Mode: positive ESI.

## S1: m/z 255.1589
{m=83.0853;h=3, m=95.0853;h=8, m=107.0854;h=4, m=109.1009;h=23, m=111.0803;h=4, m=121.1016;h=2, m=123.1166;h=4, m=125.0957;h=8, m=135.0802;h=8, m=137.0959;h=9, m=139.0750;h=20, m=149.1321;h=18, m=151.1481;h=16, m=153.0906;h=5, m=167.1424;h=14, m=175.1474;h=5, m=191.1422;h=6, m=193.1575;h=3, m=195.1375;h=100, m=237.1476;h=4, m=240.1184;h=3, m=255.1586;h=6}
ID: The ion is C14H23O4+. Estimated probability 0.99. Eluted at 4.4 min.
Peak formulas, by exact mass: 95.0853 = C7H11+; 109.1009 = C8H13+; 111.0803 = C7H11O+; 125.0957 = C8H13O+; 135.0802 = C9H11O+; 137.0959 = C9H13O+; 139.0750 = C8H11O2+; 149.1321 = C11H17+; 151.1481 = C11H19+; 153.0906 = C9H13O2+; 167.1424 = C11H19O+ (C3H4O3 lost); 175.1474 = C13H19+ (CH4O4 lost); 191.1422 = C13H19O+ (CH2O2 + H2O lost); 195.1375 = C12H19O2+ (C2H4O2 lost); 237.1476 = C14H21O3+ (H2O lost); 255.1586 = C14H23O4+ precursor

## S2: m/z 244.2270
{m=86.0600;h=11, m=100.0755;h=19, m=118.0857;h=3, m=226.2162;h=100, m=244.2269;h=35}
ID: Likely formula C14H29NO2 ([M+H]+, ion C14H30NO2+). Estimated probability 0.95. Eluted at 4.1 min.
Peak formulas, by exact mass: 86.0600 = C4H8NO+; 100.0755 = C5H10NO+; 226.2162 = C14H28NO+ (H2O lost); 244.2269 = C14H30NO2+ precursor

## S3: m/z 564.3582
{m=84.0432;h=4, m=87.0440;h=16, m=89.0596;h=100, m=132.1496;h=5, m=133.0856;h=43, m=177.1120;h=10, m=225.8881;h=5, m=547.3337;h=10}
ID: Level 3: C24H50O13 | [M+NH4]+ | dodecaethylene glycol or isomer | OCCOCCOCCOCCOCCOCCOCCOCCOCCOCCOCCOCCO. Compound class: Organooxygen compounds. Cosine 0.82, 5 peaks. Eluted at 2.8 min.
Peak formulas, by exact mass: 87.0440 = C4H7O2+; 89.0596 = C4H9O2+; 133.0856 = C6H13O3+; 177.1120 = C8H17O4+

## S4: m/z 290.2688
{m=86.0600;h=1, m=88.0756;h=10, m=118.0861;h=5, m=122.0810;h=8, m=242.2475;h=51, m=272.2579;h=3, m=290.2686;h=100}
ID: Likely formula C16H35NO3 ([M+H]+, ion C16H36NO3+). Class: Organonitrogen compounds. Estimated probability 0.80. Eluted at 4.7 min.
Peak formulas, by exact mass: 88.0756 = C4H10NO+; 118.0861 = C5H12NO2+; 122.0810 = C4H12NO3+; 242.2475 = C15H32NO+ (CH4O2 lost); 272.2579 = C16H34NO2+ (H2O lost); 290.2686 = C16H36NO3+ precursor
Possible structures for C16H35NO3 [M+H]+ (probability): N,N-bis(2-hydroxyethyl)dodecan-1-amine oxide, CCCCCCCCCCCC[N+]([O-])(CCO)CCO, p=46%; other, p=54%

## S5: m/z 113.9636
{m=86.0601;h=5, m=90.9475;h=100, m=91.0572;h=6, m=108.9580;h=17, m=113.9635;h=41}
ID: Not annotated. Eluted at 1.0 min.

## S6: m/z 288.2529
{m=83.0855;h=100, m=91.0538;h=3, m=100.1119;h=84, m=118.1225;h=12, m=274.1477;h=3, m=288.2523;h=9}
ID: Likely formula C16H33NO3 ([M+H]+, ion C16H34NO3+). Class: Fatty Acyls. Estimated probability 0.96. Eluted at 4.3 min.
Peak formulas, by exact mass: 83.0855 = C6H11+; 100.1119 = C6H14N+; 118.1225 = C6H16NO+; 288.2523 = C16H34NO3+ precursor
Possible structures for C16H33NO3 [M+H]+ (probability): NCCCCCCOC(=O)CCCCCCCCCO (in silico), p=8%; O=C(CCCCCCCCCO)NCCCCCCO (in silico), p=3%; other, p=89%

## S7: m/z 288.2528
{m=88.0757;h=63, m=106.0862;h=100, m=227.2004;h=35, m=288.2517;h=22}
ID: Lauryl diethanolamide, CCCCCCCCCCCC(=O)N(CCO)CCO or a close isomer (C16H33NO3, [M+H]+). Class: Fatty Acyls. Estimated probability 0.99. Eluted at 5.2 min.
Peak formulas, by exact mass: 88.0757 = C4H10NO+; 106.0862 = C4H12NO2+; 227.2004 = C14H27O2+ (C2H7NO lost); 288.2517 = C16H34NO3+ precursor
Possible structures for C16H33NO3 [M+H]+ (probability): Lauryl diethanolamide, CCCCCCCCCCCC(=O)N(CCO)CCO, p=16%; other, p=84%

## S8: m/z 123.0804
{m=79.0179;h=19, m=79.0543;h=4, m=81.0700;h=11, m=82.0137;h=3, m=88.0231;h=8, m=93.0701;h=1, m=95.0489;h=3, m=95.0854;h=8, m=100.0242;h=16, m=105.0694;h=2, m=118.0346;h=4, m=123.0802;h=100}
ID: Likely formula C8H10O ([M+H]+, ion C8H11O+). Estimated probability 0.99. Eluted at 3.9 min.
Peak formulas, by exact mass: 79.0179 = C5H3O+ (C3H8 lost); 79.0543 = C6H7+ (C2H4O lost); 81.0700 = C6H9+ (C2H2O lost); 93.0701 = C7H9+ (CH2O lost); 95.0489 = C6H7O+ (C2H4 lost); 95.0854 = C7H11+ (CO lost); 105.0694 = C8H9+ (H2O lost); 123.0802 = C8H11O+ precursor
Possible structures for C8H10O [M+H]+ (probability): 4-Ethylphenol, CCc1ccc(O)cc1, p=10%; 1-Phenylethanol, CC(O)c1ccccc1, p=5%; 2-Methylbenzyl alcohol, Cc1ccccc1CO, p=4%; 2,6-Xylenol, Cc1cccc(C)c1O, p=3%; other, p=78%

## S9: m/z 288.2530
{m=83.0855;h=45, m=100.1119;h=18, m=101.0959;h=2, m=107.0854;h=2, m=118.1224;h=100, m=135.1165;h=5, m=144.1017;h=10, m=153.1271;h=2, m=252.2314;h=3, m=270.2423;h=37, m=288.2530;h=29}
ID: Likely formula C16H33NO3 ([M+H]+, ion C16H34NO3+). Class: Fatty Acyls. Estimated probability 1.00. Eluted at 4.8 min.
Peak formulas, by exact mass: 83.0855 = C6H11+; 100.1119 = C6H14N+; 118.1224 = C6H16NO+; 135.1165 = C10H15+; 144.1017 = C7H14NO2+; 270.2423 = C16H32NO2+ (H2O lost); 288.2530 = C16H34NO3+ precursor

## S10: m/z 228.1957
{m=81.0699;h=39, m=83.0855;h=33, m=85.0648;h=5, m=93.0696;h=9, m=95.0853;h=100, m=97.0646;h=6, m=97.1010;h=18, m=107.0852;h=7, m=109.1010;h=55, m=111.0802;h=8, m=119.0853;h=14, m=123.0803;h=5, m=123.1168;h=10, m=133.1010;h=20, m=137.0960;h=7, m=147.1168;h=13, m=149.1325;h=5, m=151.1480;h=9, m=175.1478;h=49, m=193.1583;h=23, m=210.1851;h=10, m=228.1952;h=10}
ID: The ion is C13H26NO2+. Class: Fatty Acyls. Estimated probability 1.00. Eluted at 4.4 min.
Peak formulas, by exact mass: 81.0699 = C6H9+; 83.0855 = C6H11+; 85.0648 = C5H9O+; 93.0696 = C7H9+; 95.0853 = C7H11+; 97.0646 = C6H9O+; 97.1010 = C7H13+; 107.0852 = C8H11+; 109.1010 = C8H13+; 111.0802 = C7H11O+; 119.0853 = C9H11+; 123.0803 = C8H11O+; 123.1168 = C9H15+; 133.1010 = C10H13+ (C3H13NO2 lost); 147.1168 = C11H15+ (C2H11NO2 lost); 149.1325 = C11H17+ (C2H9NO2 lost); 151.1480 = C11H19+ (C2H7NO2 lost); 175.1478 = C13H19+ (2 H2O + NH3 lost); 193.1583 = C13H21O+ (H2O + NH3 lost); 210.1851 = C13H24NO+ (H2O lost); 228.1952 = C13H26NO2+ precursor

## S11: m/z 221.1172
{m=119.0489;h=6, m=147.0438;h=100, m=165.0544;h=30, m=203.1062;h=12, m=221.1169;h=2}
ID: The ion is C13H17O3+. Estimated probability 1.00. Eluted at 5.6 min.
Peak formulas, by exact mass: 119.0489 = C8H7O+; 147.0438 = C9H7O2+ (C4H10O lost); 165.0544 = C9H9O3+ (C4H8 lost); 203.1062 = C13H15O2+ (H2O lost); 221.1169 = C13H17O3+ precursor

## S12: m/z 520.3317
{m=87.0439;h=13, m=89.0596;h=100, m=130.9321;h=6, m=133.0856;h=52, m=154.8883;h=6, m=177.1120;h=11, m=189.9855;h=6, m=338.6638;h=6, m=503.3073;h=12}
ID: Level 2: undecaethylene glycol | C22H46O12 | [M+NH4]+ | OCCOCCOCCOCCOCCOCCOCCOCCOCCOCCOCCO Regioisomers cannot be ruled out by MS2. Compound class: Organic oxygen compounds > Organooxygen compounds. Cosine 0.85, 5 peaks. Eluted at 2.8 min.
Peak formulas, by exact mass: 87.0439 = C4H7O2+; 89.0596 = C4H9O2+; 133.0856 = C6H13O3+; 177.1120 = C8H17O4+

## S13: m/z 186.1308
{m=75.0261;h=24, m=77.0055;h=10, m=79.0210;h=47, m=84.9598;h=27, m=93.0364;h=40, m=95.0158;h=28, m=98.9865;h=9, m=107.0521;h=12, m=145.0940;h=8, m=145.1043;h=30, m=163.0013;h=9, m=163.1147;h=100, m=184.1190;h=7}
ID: Unassigned. Eluted at 3.4 min.

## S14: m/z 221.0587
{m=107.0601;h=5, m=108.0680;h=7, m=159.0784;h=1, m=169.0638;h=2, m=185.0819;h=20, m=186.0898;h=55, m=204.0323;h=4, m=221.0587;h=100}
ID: The ion is C10H10ClN4+. Estimated probability 1.00. Eluted at 0.7 min.
Peak formulas, by exact mass: 107.0601 = C6H7N2+; 108.0680 = C6H8N2+•; 185.0819 = C10H9N4+ (HCl lost); 186.0898 = C10H10N4+•; 204.0323 = C10H7ClN3+ (NH3 lost); 221.0587 = C10H10ClN4+ precursor

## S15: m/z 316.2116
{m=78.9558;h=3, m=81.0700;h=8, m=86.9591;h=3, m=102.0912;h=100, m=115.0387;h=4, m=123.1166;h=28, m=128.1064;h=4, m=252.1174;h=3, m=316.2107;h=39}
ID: Likely formula C16H29NO5 ([M+H]+, ion C16H30NO5+). Class: Fatty Acyls. Estimated probability 0.90. Eluted at 2.1 min.
Peak formulas, by exact mass: 81.0700 = C6H9+; 102.0912 = C5H12NO+; 115.0387 = C5H7O3+; 123.1166 = C9H15+; 128.1064 = C7H14NO+; 316.2107 = C16H30NO5+ precursor
Possible structures for C16H29NO5 [M+H]+ (probability): COC(=O)CCC(=O)OCCN1C(C)(C)CC(O)CC1(C)C, p=11%; CC1(C)CC(OC(=O)CCCC(=O)O)CC(C)(C)N1CCO (in silico), p=3%; COC(=O)CCC(=O)OC1CC(C)(C)N(CCO)C(C)(C)C1 (in silico), p=3%; other, p=83%

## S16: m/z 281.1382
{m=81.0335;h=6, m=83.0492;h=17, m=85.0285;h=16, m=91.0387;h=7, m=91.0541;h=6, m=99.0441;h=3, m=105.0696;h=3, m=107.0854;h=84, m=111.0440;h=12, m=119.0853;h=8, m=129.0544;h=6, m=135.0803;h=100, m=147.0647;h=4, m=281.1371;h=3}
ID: The ion is C15H21O5+. Estimated probability 0.99. Eluted at 5.2 min.
Peak formulas, by exact mass: 81.0335 = C5H5O+; 83.0492 = C5H7O+; 85.0285 = C4H5O2+; 91.0387 = C3H7O3+; 91.0541 = C7H7+; 107.0854 = C8H11+; 111.0440 = C6H7O2+; 119.0853 = C9H11+; 129.0544 = C6H9O3+; 135.0803 = C9H11O+; 147.0647 = C6H11O4+; 281.1371 = C15H21O5+ precursor
Possible structures for C15H22O6 [M+H-H2O]+ (probability): Cc1ccc(C2OC(CO)C(O)C(C(O)CO)O2)cc1C, p=9%; Cc1ccc(C2OCC(O)C(C(O)C(O)CO)O2)c(C)c1, p=5%; other, p=86%

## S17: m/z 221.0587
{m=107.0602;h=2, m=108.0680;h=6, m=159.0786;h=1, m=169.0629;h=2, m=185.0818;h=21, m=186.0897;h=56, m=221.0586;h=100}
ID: Likely formula C10H9ClN4 ([M+H]+, ion C10H10ClN4+). Estimated probability 0.98. Eluted at 1.0 min.
Peak formulas, by exact mass: 108.0680 = C6H8N2+•; 185.0818 = C10H9N4+ (HCl lost); 186.0897 = C10H10N4+•; 221.0586 = C10H10ClN4+ precursor
Possible structures for C10H9ClN4 [M+H]+ (probability): 4-N-(6-chloropyridazin-3-yl)benzene-1,4-diamine, Nc1ccc(Nc2ccc(Cl)nn2)cc1, p=29%; 4-N-(5-chloropyrimidin-2-yl)benzene-1,4-diamine, Nc1ccc(Nc2ncc(Cl)cn2)cc1, p=4%; Nc1ccc(Nc2nccc(Cl)n2)cc1 (in silico), p=3%; other, p=64%

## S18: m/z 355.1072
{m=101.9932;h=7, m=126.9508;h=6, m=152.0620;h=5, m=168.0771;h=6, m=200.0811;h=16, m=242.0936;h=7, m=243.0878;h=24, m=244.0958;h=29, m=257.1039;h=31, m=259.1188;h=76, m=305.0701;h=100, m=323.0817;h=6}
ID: Likely formula C14H18N4O5S ([M+H]+, ion C14H19N4O5S+). Estimated probability 0.95. Eluted at 3.9 min.
Peak formulas, by exact mass: 168.0771 = C7H10N3O2+; 200.0811 = C11H10N3O+; 243.0878 = C12H11N4O2+; 244.0958 = C12H12N4O2+•; 257.1039 = C13H13N4O2+ (CH6O3S lost); 259.1188 = C13H15N4O2+ (CH4O3S lost); 305.0701 = C13H13N4O3S+ (CH6O2 lost)

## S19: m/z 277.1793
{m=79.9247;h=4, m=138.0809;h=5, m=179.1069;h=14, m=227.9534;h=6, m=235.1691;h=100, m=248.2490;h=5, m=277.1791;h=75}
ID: The ion is C17H25O3+. Estimated probability 0.93. Eluted at 4.8 min.
Peak formulas, by exact mass: 179.1069 = C11H15O2+ (C6H10O lost); 235.1691 = C15H23O2+ (C2H2O lost); 277.1791 = C17H25O3+ precursor

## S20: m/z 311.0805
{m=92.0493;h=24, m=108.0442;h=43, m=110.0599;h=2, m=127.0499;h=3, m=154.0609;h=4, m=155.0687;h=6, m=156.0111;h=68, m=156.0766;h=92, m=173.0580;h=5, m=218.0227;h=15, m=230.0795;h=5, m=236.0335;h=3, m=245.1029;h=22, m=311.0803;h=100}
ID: Putatively Sulfadimethoxine (C12H14N4O4S, [M+H]+): COc1cc(NS(=O)(=O)c2ccc(N)cc2)nc(OC)n1 The isomer Sulfadoxine (COc1ncnc(NS(=O)(=O)c2ccc(N)cc2)c1OC) fits about as well. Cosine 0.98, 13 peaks. Eluted at 3.5 min.
Peak formulas, by exact mass: 92.0493 = C6H6N+; 108.0442 = C6H6NO+; 110.0599 = C6H8NO+; 127.0499 = C5H7N2O2+; 154.0609 = C6H8N3O2+; 156.0111 = C6H6NO2S+; 156.0766 = C6H10N3O2+; 218.0227 = C6H8N3O4S+ (C6H7N lost); 245.1029 = C12H13N4O2+ (H2O2S lost); 311.0803 = C12H15N4O4S+ precursor

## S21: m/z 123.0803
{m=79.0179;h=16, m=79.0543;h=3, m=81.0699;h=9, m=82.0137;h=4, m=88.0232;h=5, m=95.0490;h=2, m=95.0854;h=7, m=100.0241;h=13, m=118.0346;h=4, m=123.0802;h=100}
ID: Likely formula C8H10O ([M+H]+, ion C8H11O+). Estimated probability 0.98. Eluted at 3.5 min.
Peak formulas, by exact mass: 79.0179 = C5H3O+ (C3H8 lost); 79.0543 = C6H7+ (C2H4O lost); 81.0699 = C6H9+ (C2H2O lost); 95.0490 = C6H7O+ (C2H4 lost); 95.0854 = C7H11+ (CO lost); 123.0802 = C8H11O+ precursor
Possible structures for C8H10O [M+H]+ (probability): 4-Ethylphenol, CCc1ccc(O)cc1, p=10%; 1-Phenylethanol, CC(O)c1ccccc1, p=5%; 2-Methylbenzyl alcohol, Cc1ccccc1CO, p=4%; 2,6-Xylenol, Cc1cccc(C)c1O, p=3%; other, p=78%

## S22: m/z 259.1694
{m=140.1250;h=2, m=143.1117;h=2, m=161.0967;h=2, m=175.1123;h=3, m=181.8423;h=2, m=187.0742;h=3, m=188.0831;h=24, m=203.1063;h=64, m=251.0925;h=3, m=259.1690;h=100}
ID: The ion is C17H23O2+. Estimated probability 0.99. Eluted at 5.6 min.
Peak formulas, by exact mass: 175.1123 = C12H15O+ (C5H8O lost); 187.0742 = C12H11O2+ (C5H12 lost); 188.0831 = C12H12O2+•; 203.1063 = C13H15O2+ (C4H8 lost); 259.1690 = C17H23O2+ precursor

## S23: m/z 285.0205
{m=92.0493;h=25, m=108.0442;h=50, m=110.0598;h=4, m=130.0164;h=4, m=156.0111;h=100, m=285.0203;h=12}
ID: Neutral formula C10H9ClN4O2S ([M+H]+); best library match Sulfachloropyridazine, SMILES Nc1ccc(S(=O)(=O)Nc2ccc(Cl)nn2)cc1. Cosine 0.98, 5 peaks. Eluted at 2.8 min.
Peak formulas, by exact mass: 92.0493 = C6H6N+; 108.0442 = C6H6NO+; 110.0598 = C6H8NO+; 130.0164 = C4H5ClN3+; 156.0111 = C6H6NO2S+; 285.0203 = C10H10ClN4O2S+ precursor

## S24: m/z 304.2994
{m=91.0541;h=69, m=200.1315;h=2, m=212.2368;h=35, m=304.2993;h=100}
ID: The ion is C21H38N+. Estimated probability 1.00. Eluted at 5.8 min.
Peak formulas, by exact mass: 91.0541 = C7H7+; 212.2368 = C14H30N+ (C7H8 lost); 304.2993 = C21H38N+ precursor

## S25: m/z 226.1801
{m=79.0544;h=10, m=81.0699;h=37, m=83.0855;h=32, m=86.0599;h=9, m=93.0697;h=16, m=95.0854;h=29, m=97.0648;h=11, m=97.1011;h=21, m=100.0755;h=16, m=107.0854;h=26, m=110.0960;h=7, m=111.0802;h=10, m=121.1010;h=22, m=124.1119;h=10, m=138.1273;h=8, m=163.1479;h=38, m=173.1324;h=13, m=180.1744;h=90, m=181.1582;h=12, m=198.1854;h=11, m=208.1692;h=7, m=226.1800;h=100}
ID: Level 3: related to the [M+H-H2O]+ ion of Brassylic acid, O=C(O)CCCCCCCCCCCC(=O)O, with +HN -O (-0.9840 Da). (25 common, 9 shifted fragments) Ion formula C13H24NO2+. Probably O replaced by NH (such as acid to amide); the site is not known. The formula is firmer than the structure. Eluted at 4.1 min.
Peak formulas, by exact mass: 79.0544 = C6H7+; 81.0699 = C6H9+; 83.0855 = C6H11+; 93.0697 = C7H9+; 95.0854 = C7H11+; 97.0648 = C6H9O+; 97.1011 = C7H13+; 100.0755 = C5H10NO+; 107.0854 = C8H11+; 110.0960 = C7H12N+; 111.0802 = C7H11O+; 121.1010 = C9H13+; 124.1119 = C8H14N+; 138.1273 = C9H16N+ (C4H8O2 lost); 163.1479 = C12H19+ (CH5NO2 lost); 173.1324 = C13H17+ (2 H2O + NH3 lost); 180.1744 = C12H22N+ (CH2O2 lost); 181.1582 = C12H21O+ (CH3NO lost); 208.1692 = C13H22NO+ (H2O lost); 226.1800 = C13H24NO2+ precursor

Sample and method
Mass spectrometer: Q Exactive
This injection: run type: blank
Data set: Homechem LCMS data
